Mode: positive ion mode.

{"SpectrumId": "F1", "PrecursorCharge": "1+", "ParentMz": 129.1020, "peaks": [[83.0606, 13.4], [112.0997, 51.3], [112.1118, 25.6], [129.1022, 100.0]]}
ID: Ion formula C6H13N2O+; adduct and structure open. Retention time: 10.5 min. CE 50.
Fragment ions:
m/z 83.0606 C4H7N2+ (C2H6O lost)
m/z 129.1022 C6H13N2O+ precursor
Chance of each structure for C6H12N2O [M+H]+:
1-oxido-4-aza-1-azoniabicyclo[2.2.2]octane, [O-][N+]12CCN(CC1)CC2, p=22%
6-hydroxy-1,6-diazabicyclo[3.2.1]octane, ON1CN2CCCC1C2, p=4%
other, p=74%

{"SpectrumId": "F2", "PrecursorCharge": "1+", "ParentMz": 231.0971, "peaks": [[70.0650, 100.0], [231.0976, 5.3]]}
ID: Ion formula C9H15N2O5+; adduct and structure open. Retention time: 10.5 min. CE 50.
Fragment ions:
m/z 70.0650 C4H8N+
m/z 231.0976 C9H15N2O5+ precursor

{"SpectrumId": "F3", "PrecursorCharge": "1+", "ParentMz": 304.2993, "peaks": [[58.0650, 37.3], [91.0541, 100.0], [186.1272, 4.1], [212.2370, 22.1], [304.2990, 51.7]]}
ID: Ion formula C21H38N+; adduct and structure open. Class: Benzene and substituted derivatives. Retention time: 10.5 min. CE 50.
Fragment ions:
m/z 58.0650 C3H8N+
m/z 91.0541 C7H7+
m/z 212.2370 C14H30N+ (C7H8 lost)
m/z 304.2990 C21H38N+ precursor

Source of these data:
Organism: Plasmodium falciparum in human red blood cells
MS platform: Thermo Orbitrap Exploris 240
This injection: strain: PfD7-GFP; health: infected; material: red blood cells; treatment: vehicle (DMSO); time: 12 h; chromatography: HILIC; Atlantis Premier BEH Z-HILIC (100 x 2.1mm, 1.7um)
Title: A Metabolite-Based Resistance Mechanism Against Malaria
